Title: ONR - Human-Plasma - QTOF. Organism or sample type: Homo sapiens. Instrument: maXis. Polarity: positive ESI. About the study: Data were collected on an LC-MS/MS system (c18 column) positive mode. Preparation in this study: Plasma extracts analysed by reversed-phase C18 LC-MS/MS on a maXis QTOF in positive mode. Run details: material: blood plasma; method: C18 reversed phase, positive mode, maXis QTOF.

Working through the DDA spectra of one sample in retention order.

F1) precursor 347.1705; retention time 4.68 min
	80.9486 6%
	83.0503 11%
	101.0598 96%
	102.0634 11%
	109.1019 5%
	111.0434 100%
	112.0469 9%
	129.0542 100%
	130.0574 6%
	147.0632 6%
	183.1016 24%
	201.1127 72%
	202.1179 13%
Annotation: Likely formula C16H26O8 ([M+H]+, ion C16H27O8+). Estimated probability 0.91.
Assigned peaks: 101.0598 = C5H9O2+ | 109.1019 = C8H13+ | 111.0434 = C6H7O2+ | 129.0542 = C6H9O3+ | 183.1016 = C10H15O3+ | 201.1127 = C10H17O4+
Structure candidates for C16H26O8 [M+H]+, most likely first: 6-[4-(5-carboxypentanoyloxy)butoxy]-6-oxohexanoic acid, O=C(O)CCCCC(=O)OCCCCOC(=O)CCCCC(=O)O: 46% | 6-[3-(5-carboxypentanoyloxy)butoxy]-6-oxohexanoic acid, CC(CCOC(=O)CCCCC(=O)O)OC(=O)CCCCC(=O)O: 15% | CC(COC(=O)CCCCC(=O)O)COC(=O)CCCCC(=O)O: 5% | something else: 34%

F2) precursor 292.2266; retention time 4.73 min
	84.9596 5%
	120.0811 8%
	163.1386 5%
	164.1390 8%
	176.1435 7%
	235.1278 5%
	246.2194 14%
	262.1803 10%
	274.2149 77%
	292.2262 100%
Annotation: Likely formula C18H29NO2 ([M+H]+, ion C18H30NO2+). Estimated probability 0.96.
Assigned peaks: 120.0811 = C8H10N+ | 176.1435 = C12H18N+ | 262.1803 = C16H24NO2+ loss of C2H6 | 274.2149 = C18H28NO+ loss of H2O | 292.2262 = precursor

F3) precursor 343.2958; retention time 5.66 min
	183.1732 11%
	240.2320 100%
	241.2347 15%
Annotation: Composition C19H39N2O3+; not identified further. Likely class: Carboxylic acids and derivatives. Estimated probability 1.00.
Assigned peaks: 183.1732 = C12H23O+ | 240.2320 = C15H30NO+

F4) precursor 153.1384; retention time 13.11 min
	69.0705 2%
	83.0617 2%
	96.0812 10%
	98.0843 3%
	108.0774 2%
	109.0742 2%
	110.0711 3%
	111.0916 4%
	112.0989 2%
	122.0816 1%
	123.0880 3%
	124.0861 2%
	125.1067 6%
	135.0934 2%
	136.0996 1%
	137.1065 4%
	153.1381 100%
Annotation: Formula C9H16N2, ion [M+H]+. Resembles 1,8-Diazabicyclo[5.4.0]undec-7-ene (C1CCC2=NCCCN2CC1) but not peak for peak; possibly an isomer.
Assigned peaks: 69.0705 = C5H9+ loss of C4H8N2 | 96.0812 = C6H10N+ loss of C3H7N | 111.0916 = C6H11N2+ loss of C3H6 | 125.1067 = C7H13N2+ loss of C2H4 | 153.1381 = precursor
